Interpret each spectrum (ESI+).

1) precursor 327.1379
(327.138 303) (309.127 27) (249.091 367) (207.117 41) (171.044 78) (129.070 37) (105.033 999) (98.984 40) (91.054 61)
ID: C23H19O2+; most likely C23H18O2 as [M+H]+. No structure assigned. Eluted at 10.2 min.
Peaks: 91.054 C7H7+; 105.033 C7H5O+; 171.044 C11H7O2+ loss of C12H12; 207.117 C16H15+ loss of C7H4O2; 249.091 C17H13O2+ loss of C6H6; 327.138 C23H19O2+ precursor
Structure candidates for C23H18O2 [M+H]+, most likely first: (2,5-diphenyl-2,3-dihydrofuran-4-yl)-phenylmethanone, O=C(C1=C(c2ccccc2)OC(c2ccccc2)C1)c1ccccc1 (5%); (2-benzoyl-3-phenylcyclopropyl)-phenylmethanone, O=C(c1ccccc1)C1C(C(=O)c2ccccc2)C1c1ccccc1 (5%); (1-benzoyl-2-phenylcyclopropyl)-phenylmethanone, O=C(c1ccccc1)C1(C(=O)c2ccccc2)CC1c1ccccc1 (5%); other (85%)

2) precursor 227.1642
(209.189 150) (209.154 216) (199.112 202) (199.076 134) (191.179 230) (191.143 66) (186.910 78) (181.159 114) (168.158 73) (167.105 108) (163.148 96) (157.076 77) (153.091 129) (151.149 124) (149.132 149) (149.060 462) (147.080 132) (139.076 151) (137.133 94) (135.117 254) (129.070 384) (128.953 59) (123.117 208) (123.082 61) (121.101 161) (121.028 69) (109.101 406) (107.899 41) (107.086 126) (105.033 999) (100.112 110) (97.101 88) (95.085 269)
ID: C13H23O3+; most likely C13H22O3 as [M+H]+. No structure assigned. Eluted at 10.2 min.
Peaks: 95.085 C7H11+ loss of C6H12O3; 97.101 C7H13+ loss of C6H10O3; 105.033 C7H5O+ loss of C6H18O2; 107.086 C8H11+ loss of C5H12O3; 109.101 C8H13+ loss of C5H10O3; 121.101 C9H13+ loss of C4H10O3; 123.117 C9H15+ loss of C4H8O3; 129.070 C10H9+ loss of C3H14O3; 135.117 C10H15+ loss of C3H8O3; 137.133 C10H17+ loss of C3H6O3; 139.076 C8H11O2+ loss of C5H12O; 147.080 C10H11O+ loss of C3H12O2; 149.132 C11H17+ loss of C2H6O3; 151.149 C11H19+ loss of C2H4O3; 153.091 C9H13O2+ loss of C4H10O; 163.148 C12H19+ loss of CH2O2 + H2O; 181.159 C12H21O+ loss of CH2O2; 191.143 C13H19O+ loss of 2 H2O; 209.154 C13H21O2+ loss of H2O

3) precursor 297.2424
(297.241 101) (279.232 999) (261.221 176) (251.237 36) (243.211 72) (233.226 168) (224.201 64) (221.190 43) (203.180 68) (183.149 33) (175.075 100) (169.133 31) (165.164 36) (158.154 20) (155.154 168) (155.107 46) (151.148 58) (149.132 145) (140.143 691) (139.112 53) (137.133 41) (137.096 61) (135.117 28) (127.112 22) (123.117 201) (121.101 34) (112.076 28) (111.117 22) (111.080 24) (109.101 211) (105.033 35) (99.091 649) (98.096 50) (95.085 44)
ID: The ion is C18H33O3+. Eluted at 10.6 min.
Peaks: 95.085 C7H11+; 109.101 C8H13+ loss of C10H20O3; 123.117 C9H15+ loss of C9H18O3; 137.096 C9H13O+ loss of C9H20O2; 137.133 C10H17+ loss of C8H16O3; 139.112 C9H15O+ loss of C9H18O2; 149.132 C11H17+ loss of C7H16O3; 151.148 C11H19+ loss of C7H14O3; 155.107 C9H15O2+ loss of C9H18O; 203.180 C15H23+ loss of C3H10O3; 221.190 C15H25O+ loss of C3H8O2; 233.226 C17H29+ loss of CH2O2 + H2O; 243.211 C18H27+ loss of 3 H2O; 261.221 C18H29O+ loss of 2 H2O; 279.232 C18H31O2+ loss of H2O; 297.241 C18H33O3+ precursor

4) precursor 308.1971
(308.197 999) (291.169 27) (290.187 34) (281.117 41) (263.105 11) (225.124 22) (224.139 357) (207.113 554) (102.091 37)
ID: C16H26N3O3+; most likely C16H25N3O3 as [M+H]+. No structure assigned. Eluted at 11.0 min.
Peaks: 102.091 C5H12NO+; 207.113 C11H15N2O2+ loss of C5H11NO; 224.139 C11H18N3O2+ loss of C5H8O; 290.187 C16H24N3O2+ loss of H2O; 291.169 C16H23N2O3+ loss of NH3; 308.197 C16H26N3O3+ precursor

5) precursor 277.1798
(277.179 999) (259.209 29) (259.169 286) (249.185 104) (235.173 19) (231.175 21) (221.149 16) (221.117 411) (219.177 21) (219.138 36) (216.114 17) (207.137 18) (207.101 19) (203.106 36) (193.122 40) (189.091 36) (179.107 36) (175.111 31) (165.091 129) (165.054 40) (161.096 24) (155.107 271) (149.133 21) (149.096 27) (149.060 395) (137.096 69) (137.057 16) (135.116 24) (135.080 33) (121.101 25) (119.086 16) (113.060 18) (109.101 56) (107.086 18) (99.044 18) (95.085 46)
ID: The ion is C17H25O3+. Eluted at 11.9 min.
Peaks: 95.085 C7H11+ loss of C10H14O3; 99.044 C5H7O2+ loss of C12H18O; 107.086 C8H11+ loss of C9H14O3; 109.101 C8H13+ loss of C9H12O3; 113.060 C6H9O2+ loss of C11H16O; 121.101 C9H13+ loss of C8H12O3; 135.080 C9H11O+ loss of C8H14O2; 135.116 C10H15+ loss of C7H10O3; 137.096 C9H13O+ loss of C8H12O2; 149.060 C9H9O2+ loss of C8H16O; 149.096 C10H13O+ loss of C7H12O2; 149.133 C11H17+ loss of C6H8O3; 155.107 C9H15O2+ loss of C8H10O; 161.096 C11H13O+ loss of C6H12O2; 165.054 C9H9O3+ loss of C8H16; 165.091 C10H13O2+ loss of C7H12O; 175.111 C12H15O+ loss of C5H10O2; 179.107 C11H15O2+ loss of C6H10O; 189.091 C12H13O2+ loss of C5H12O; 193.122 C12H17O2+ loss of C5H8O; 203.106 C13H15O2+ loss of C4H10O; 207.101 C12H15O3+ loss of C5H10; 207.137 C13H19O2+ loss of C4H6O; 219.138 C14H19O2+ loss of C3H6O; 221.117 C13H17O3+ loss of C4H8; 231.175 C16H23O+ loss of CH2O2; 249.185 C16H25O2+ loss of CO; 259.169 C17H23O2+ loss of H2O; 277.179 C17H25O3+ precursor

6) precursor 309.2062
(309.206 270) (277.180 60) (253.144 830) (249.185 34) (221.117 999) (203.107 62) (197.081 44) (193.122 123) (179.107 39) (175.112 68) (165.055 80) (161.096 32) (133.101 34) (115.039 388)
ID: The ion is C18H29O4+. Eluted at 11.9 min.
Peaks: 115.039 C5H7O3+ loss of C13H22O; 165.055 C9H9O3+ loss of C9H20O; 175.112 C12H15O+ loss of C6H14O3; 193.122 C12H17O2+ loss of C6H12O2; 197.081 C10H13O4+ loss of C8H16; 221.117 C13H17O3+ loss of C5H12O; 253.144 C14H21O4+ loss of C4H8; 277.180 C17H25O3+ loss of CH4O; 309.206 C18H29O4+ precursor

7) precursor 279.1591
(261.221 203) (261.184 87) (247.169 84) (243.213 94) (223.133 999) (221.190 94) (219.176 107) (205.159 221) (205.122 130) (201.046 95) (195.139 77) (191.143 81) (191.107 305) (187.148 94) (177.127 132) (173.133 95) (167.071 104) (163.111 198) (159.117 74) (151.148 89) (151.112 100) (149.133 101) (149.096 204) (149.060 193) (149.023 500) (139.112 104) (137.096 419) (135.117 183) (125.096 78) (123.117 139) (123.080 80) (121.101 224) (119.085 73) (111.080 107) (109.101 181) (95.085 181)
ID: C16H23O4+; most likely C16H22O4 as [M+H]+. No structure assigned. Eluted at 12.0 min.
Peaks: 95.085 C7H11+ loss of C9H12O4; 109.101 C8H13+ loss of C8H10O4; 111.080 C7H11O+ loss of C9H12O3; 119.085 C9H11+ loss of C7H12O4; 121.101 C9H13+ loss of C7H10O4; 123.080 C8H11O+ loss of C8H12O3; 123.117 C9H15+ loss of C7H8O4; 125.096 C8H13O+ loss of C8H10O3; 135.117 C10H15+ loss of C6H8O4; 137.096 C9H13O+ loss of C7H10O3; 139.112 C9H15O+ loss of C7H8O3; 149.023 C8H5O3+ loss of C8H18O; 149.060 C9H9O2+ loss of C7H14O2; 149.096 C10H13O+ loss of C6H10O3; 149.133 C11H17+ loss of C5H6O4; 151.112 C10H15O+ loss of C6H8O3; 151.148 C11H19+ loss of C5H4O4; 159.117 C12H15+ loss of C4H8O4; 163.111 C11H15O+ loss of C5H8O3; 167.071 C9H11O3+ loss of C7H12O; 173.133 C13H17+ loss of C3H6O4; 177.127 C12H17O+ loss of C4H6O3; 187.148 C14H19+ loss of C2H4O4; 191.107 C12H15O2+ loss of C4H8O2; 191.143 C13H19O+ loss of C3H4O3; 195.139 C12H19O2+ loss of C4H4O2; 205.122 C13H17O2+ loss of C3H6O2; 205.159 C14H21O+ loss of C2H2O3; 223.133 C13H19O3+ loss of C3H4O
Structure candidates for C16H22O4 [M+H]+, most likely first: Dibutyl phthalate, CCCCOC(=O)c1ccccc1C(=O)OCCCC (19%); Diisobutyl phthalate, CC(C)COC(=O)c1ccccc1C(=O)OCC(C)C (12%); other (69%)

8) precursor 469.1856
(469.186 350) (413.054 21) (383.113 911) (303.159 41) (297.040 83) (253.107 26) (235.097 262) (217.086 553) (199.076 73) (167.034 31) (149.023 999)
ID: Tentative composition C26H29O8+. Eluted at 12.4 min.
Peaks: 149.023 C8H5O3+; 199.076 C13H11O2+; 217.086 C13H13O3+; 235.097 C13H15O4+; 297.040 C16H9O6+ loss of C10H20O2; 303.159 C18H23O4+ loss of C8H6O4; 383.113 C21H19O7+ loss of C5H10O; 469.186 C26H29O8+ precursor

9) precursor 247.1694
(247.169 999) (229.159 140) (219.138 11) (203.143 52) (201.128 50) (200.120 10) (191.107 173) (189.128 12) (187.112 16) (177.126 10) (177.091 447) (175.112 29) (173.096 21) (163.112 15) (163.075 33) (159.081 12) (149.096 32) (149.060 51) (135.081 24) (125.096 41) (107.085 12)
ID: The ion is C16H23O2+. Eluted at 12.5 min.
Peaks: 125.096 C8H13O+ loss of C8H10O; 135.081 C9H11O+ loss of C7H12O; 149.060 C9H9O2+ loss of C7H14; 149.096 C10H13O+ loss of C6H10O; 163.075 C10H11O2+ loss of C6H12; 173.096 C12H13O+ loss of C4H10O; 175.112 C12H15O+ loss of C4H8O; 177.091 C11H13O2+ loss of C5H10; 191.107 C12H15O2+ loss of C4H8; 201.128 C14H17O+ loss of C2H6O; 203.143 C14H19O+ loss of C2H4O; 229.159 C16H21O+ loss of H2O; 247.169 C16H23O2+ precursor

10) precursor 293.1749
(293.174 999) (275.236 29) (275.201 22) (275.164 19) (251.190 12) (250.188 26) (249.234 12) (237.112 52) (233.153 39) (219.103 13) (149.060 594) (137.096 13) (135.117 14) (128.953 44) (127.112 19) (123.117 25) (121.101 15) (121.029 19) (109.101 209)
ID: The ion is C17H25O4+. Eluted at 12.6 min.
Peaks: 109.101 C8H13+ loss of C9H12O4; 123.117 C9H15+ loss of C8H10O4; 149.060 C9H9O2+ loss of C8H16O2; 233.153 C15H21O2+ loss of C2H4O2; 237.112 C13H17O4+ loss of C4H8; 293.174 C17H25O4+ precursor

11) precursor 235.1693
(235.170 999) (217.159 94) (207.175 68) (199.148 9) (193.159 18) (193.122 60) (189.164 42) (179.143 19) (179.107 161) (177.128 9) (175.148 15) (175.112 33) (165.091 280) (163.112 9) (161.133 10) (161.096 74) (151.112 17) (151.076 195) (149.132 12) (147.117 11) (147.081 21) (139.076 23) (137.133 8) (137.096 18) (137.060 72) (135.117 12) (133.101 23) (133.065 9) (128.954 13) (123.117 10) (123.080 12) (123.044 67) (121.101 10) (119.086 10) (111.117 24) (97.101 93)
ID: C15H23O2+; most likely C15H22O2 as [M+H]+. No structure assigned. Eluted at 12.7 min.
Peaks: 97.101 C7H13+ loss of C8H10O2; 111.117 C8H15+ loss of C7H8O2; 123.044 C7H7O2+ loss of C8H16; 123.080 C8H11O+ loss of C7H12O; 133.101 C10H13+ loss of C5H10O2; 135.117 C10H15+ loss of C5H8O2; 137.060 C8H9O2+ loss of C7H14; 137.096 C9H13O+ loss of C6H10O; 139.076 C8H11O2+ loss of C7H12; 147.081 C10H11O+ loss of C5H12O; 149.132 C11H17+ loss of C4H6O2; 151.076 C9H11O2+ loss of C6H12; 151.112 C10H15O+ loss of C5H8O; 161.096 C11H13O+ loss of C4H10O; 165.091 C10H13O2+ loss of C5H10; 175.112 C12H15O+ loss of C3H8O; 175.148 C13H19+ loss of C2H4O2; 179.107 C11H15O2+ loss of C4H8; 179.143 C12H19O+ loss of C3H4O; 189.164 C14H21+ loss of CH2O2; 193.122 C12H17O2+ loss of C3H6; 193.159 C13H21O+ loss of C2H2O; 207.175 C14H23O+ loss of CO; 217.159 C15H21O+ loss of H2O; 235.170 C15H23O2+ precursor

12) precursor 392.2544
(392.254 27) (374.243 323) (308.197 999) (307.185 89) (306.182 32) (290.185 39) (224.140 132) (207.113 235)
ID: C21H34N3O4+; most likely C21H33N3O4 as [M+H]+. No structure assigned. Eluted at 12.7 min.
Peaks: 207.113 C11H15N2O2+ loss of C10H19NO2; 224.140 C11H18N3O2+ loss of C10H16O2; 308.197 C16H26N3O3+ loss of C5H8O; 374.243 C21H32N3O3+ loss of H2O; 392.254 C21H34N3O4+ precursor
Structure candidates for C21H33N3O4 [M+H]+, most likely first: CC(C)(C)C(=O)Nc1cc(NC(=O)C(C)(C)C)c(O)c(NC(=O)C(C)(C)C)c1 (in silico) (4%); CC(C)CC(=O)Nc1cc(NC(=O)CC(C)C)c(O)c(NC(=O)CC(C)C)c1 (in silico) (4%); CCCCC(=O)Nc1cc(NC(=O)CCCC)c(O)c(NC(=O)CCCC)c1 (in silico) (3%); other (89%)

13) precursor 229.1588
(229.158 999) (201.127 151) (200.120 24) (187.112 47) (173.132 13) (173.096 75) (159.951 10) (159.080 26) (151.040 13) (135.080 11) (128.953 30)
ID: The ion is C16H21O+. Eluted at 13.1 min.
Peaks: 135.080 C9H11O+ loss of C7H10; 159.080 C11H11O+ loss of C5H10; 173.096 C12H13O+ loss of C4H8; 173.132 C13H17+ loss of C3H4O; 187.112 C13H15O+ loss of C3H6; 200.120 C14H16O+•; 201.127 C14H17O+ loss of C2H4; 229.158 C16H21O+ precursor

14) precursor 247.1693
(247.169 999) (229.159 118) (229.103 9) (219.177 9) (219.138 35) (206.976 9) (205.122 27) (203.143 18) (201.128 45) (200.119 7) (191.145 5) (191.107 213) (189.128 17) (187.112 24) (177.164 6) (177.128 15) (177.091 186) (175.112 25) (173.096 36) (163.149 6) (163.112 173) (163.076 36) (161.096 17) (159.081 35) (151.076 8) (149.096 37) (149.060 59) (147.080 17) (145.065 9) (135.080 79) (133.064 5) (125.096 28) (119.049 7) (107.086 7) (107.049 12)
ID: C16H23O2+; most likely C16H22O2 as [M+H]+. No structure assigned. Eluted at 13.6 min.
Peaks: 107.049 C7H7O+ loss of C9H16O; 125.096 C8H13O+ loss of C8H10O; 135.080 C9H11O+ loss of C7H12O; 145.065 C10H9O+ loss of C6H14O; 147.080 C10H11O+ loss of C6H12O; 149.060 C9H9O2+ loss of C7H14; 149.096 C10H13O+ loss of C6H10O; 159.081 C11H11O+ loss of C5H12O; 161.096 C11H13O+ loss of C5H10O; 163.076 C10H11O2+ loss of C6H12; 163.112 C11H15O+ loss of C5H8O; 173.096 C12H13O+ loss of C4H10O; 175.112 C12H15O+ loss of C4H8O; 177.091 C11H13O2+ loss of C5H10; 177.128 C12H17O+ loss of C4H6O; 187.112 C13H15O+ loss of C3H8O; 189.128 C13H17O+ loss of C3H6O; 191.107 C12H15O2+ loss of C4H8; 201.128 C14H17O+ loss of C2H6O; 203.143 C14H19O+ loss of C2H4O; 205.122 C13H17O2+ loss of C3H6; 219.138 C14H19O2+ loss of C2H4; 229.159 C16H21O+ loss of H2O; 247.169 C16H23O2+ precursor

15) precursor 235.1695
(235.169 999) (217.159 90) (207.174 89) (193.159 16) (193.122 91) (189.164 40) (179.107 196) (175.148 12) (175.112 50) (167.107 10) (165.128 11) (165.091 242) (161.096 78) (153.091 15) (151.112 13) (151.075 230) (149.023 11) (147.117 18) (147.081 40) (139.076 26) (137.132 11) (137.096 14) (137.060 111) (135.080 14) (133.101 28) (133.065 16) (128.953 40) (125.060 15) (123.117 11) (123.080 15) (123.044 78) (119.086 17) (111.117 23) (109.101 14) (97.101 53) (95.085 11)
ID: The ion is C15H23O2+. Eluted at 13.7 min.
Peaks: 95.085 C7H11+ loss of C8H12O2; 97.101 C7H13+ loss of C8H10O2; 109.101 C8H13+ loss of C7H10O2; 111.117 C8H15+ loss of C7H8O2; 119.086 C9H11+ loss of C6H12O2; 123.044 C7H7O2+ loss of C8H16; 123.080 C8H11O+ loss of C7H12O; 123.117 C9H15+ loss of C6H8O2; 125.060 C7H9O2+ loss of C8H14; 133.065 C9H9O+ loss of C6H14O; 133.101 C10H13+ loss of C5H10O2; 135.080 C9H11O+ loss of C6H12O; 137.060 C8H9O2+ loss of C7H14; 137.096 C9H13O+ loss of C6H10O; 137.132 C10H17+ loss of C5H6O2; 139.076 C8H11O2+ loss of C7H12; 147.081 C10H11O+ loss of C5H12O; 147.117 C11H15+ loss of C4H8O2; 151.075 C9H11O2+ loss of C6H12; 151.112 C10H15O+ loss of C5H8O; 153.091 C9H13O2+ loss of C6H10; 161.096 C11H13O+ loss of C4H10O; 165.091 C10H13O2+ loss of C5H10; 165.128 C11H17O+ loss of C4H6O; 167.107 C10H15O2+ loss of C5H8; 175.112 C12H15O+ loss of C3H8O; 175.148 C13H19+ loss of C2H4O2; 179.107 C11H15O2+ loss of C4H8; 189.164 C14H21+ loss of CH2O2; 193.122 C12H17O2+ loss of C3H6; 193.159 C13H21O+ loss of C2H2O; 207.174 C14H23O+ loss of CO; 217.159 C15H21O+ loss of H2O; 235.169 C15H23O2+ precursor

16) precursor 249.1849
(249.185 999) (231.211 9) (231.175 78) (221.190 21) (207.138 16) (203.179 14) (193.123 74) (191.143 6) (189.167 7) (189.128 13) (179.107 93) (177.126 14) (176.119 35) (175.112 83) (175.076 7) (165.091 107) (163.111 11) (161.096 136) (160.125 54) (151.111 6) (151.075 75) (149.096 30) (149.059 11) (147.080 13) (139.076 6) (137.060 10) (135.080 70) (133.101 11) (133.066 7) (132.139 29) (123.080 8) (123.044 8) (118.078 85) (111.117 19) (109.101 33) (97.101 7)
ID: The ion is C16H25O2+. Eluted at 13.9 min.
Peaks: 97.101 C7H13+ loss of C9H12O2; 109.101 C8H13+ loss of C8H12O2; 111.117 C8H15+ loss of C8H10O2; 118.078 C9H10+•; 123.044 C7H7O2+ loss of C9H18; 123.080 C8H11O+ loss of C8H14O; 133.066 C9H9O+ loss of C7H16O; 133.101 C10H13+ loss of C6H12O2; 135.080 C9H11O+ loss of C7H14O; 137.060 C8H9O2+ loss of C8H16; 139.076 C8H11O2+ loss of C8H14; 147.080 C10H11O+ loss of C6H14O; 149.059 C9H9O2+ loss of C7H16; 149.096 C10H13O+ loss of C6H12O; 151.075 C9H11O2+ loss of C7H14; 151.111 C10H15O+ loss of C6H10O; 160.125 C12H16+•; 161.096 C11H13O+ loss of C5H12O; 163.111 C11H15O+ loss of C5H10O; 165.091 C10H13O2+ loss of C6H12; 175.112 C12H15O+ loss of C4H10O; 176.119 C12H16O+•; 177.126 C12H17O+ loss of C4H8O; 179.107 C11H15O2+ loss of C5H10; 189.128 C13H17O+ loss of C3H8O; 191.143 C13H19O+ loss of C3H6O; 193.123 C12H17O2+ loss of C4H8; 203.179 C15H23+ loss of CH2O2; 207.138 C13H19O2+ loss of C3H6; 221.190 C15H25O+ loss of CO; 231.175 C16H23O+ loss of H2O; 249.185 C16H25O2+ precursor

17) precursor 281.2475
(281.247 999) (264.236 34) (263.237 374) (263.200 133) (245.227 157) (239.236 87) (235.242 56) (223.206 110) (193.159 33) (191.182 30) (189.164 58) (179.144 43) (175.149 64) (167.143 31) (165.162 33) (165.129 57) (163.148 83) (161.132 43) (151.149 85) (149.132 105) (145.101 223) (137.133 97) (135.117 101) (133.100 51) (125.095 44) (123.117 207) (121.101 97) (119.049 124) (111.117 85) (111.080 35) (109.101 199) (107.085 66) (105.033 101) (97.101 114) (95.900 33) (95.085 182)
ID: The ion is C18H33O2+. Eluted at 14.5 min.
Peaks: 95.085 C7H11+ loss of C11H22O2; 97.101 C7H13+ loss of C11H20O2; 107.085 C8H11+ loss of C10H22O2; 109.101 C8H13+ loss of C10H20O2; 111.080 C7H11O+ loss of C11H22O; 111.117 C8H15+ loss of C10H18O2; 121.101 C9H13+ loss of C9H20O2; 123.117 C9H15+ loss of C9H18O2; 125.095 C8H13O+ loss of C10H20O; 133.100 C10H13+ loss of C8H20O2; 135.117 C10H15+ loss of C8H18O2; 137.133 C10H17+ loss of C8H16O2; 145.101 C11H13+ loss of C7H20O2; 149.132 C11H17+ loss of C7H16O2; 151.149 C11H19+ loss of C7H14O2; 163.148 C12H19+ loss of C6H14O2; 167.143 C11H19O+ loss of C7H14O; 193.159 C13H21O+ loss of C5H12O; 223.206 C15H27O+ loss of C3H6O; 235.242 C17H31+ loss of CH2O2; 239.236 C16H31O+ loss of C2H2O; 245.227 C18H29+ loss of 2 H2O; 263.237 C18H31O+ loss of H2O; 281.247 C18H33O2+ precursor

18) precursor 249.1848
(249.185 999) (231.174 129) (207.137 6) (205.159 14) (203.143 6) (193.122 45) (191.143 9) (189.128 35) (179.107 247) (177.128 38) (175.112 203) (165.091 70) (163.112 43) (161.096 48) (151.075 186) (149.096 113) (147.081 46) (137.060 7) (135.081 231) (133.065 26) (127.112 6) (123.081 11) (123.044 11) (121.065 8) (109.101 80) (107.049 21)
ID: C16H25O2+; most likely C16H24O2 as [M+H]+. No structure assigned. Eluted at 14.8 min.
Peaks: 107.049 C7H7O+ loss of C9H18O; 109.101 C8H13+ loss of C8H12O2; 123.044 C7H7O2+ loss of C9H18; 123.081 C8H11O+ loss of C8H14O; 133.065 C9H9O+ loss of C7H16O; 135.081 C9H11O+ loss of C7H14O; 147.081 C10H11O+ loss of C6H14O; 149.096 C10H13O+ loss of C6H12O; 151.075 C9H11O2+ loss of C7H14; 161.096 C11H13O+ loss of C5H12O; 163.112 C11H15O+ loss of C5H10O; 165.091 C10H13O2+ loss of C6H12; 175.112 C12H15O+ loss of C4H10O; 177.128 C12H17O+ loss of C4H8O; 179.107 C11H15O2+ loss of C5H10; 189.128 C13H17O+ loss of C3H8O; 193.122 C12H17O2+ loss of C4H8; 205.159 C14H21O+ loss of C2H4O; 231.174 C16H23O+ loss of H2O; 249.185 C16H25O2+ precursor

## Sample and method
Organism: Homo sapiens
Mass spectrometer: LTQ Orbitrap Velos
Sample: method: lipidomics LC-MS/MS, positive mode, HSS T3, LTQ Orbitrap Velos; material: primary lung fibroblasts; time: 48 h; treatment: mock infection (no virus)
Project: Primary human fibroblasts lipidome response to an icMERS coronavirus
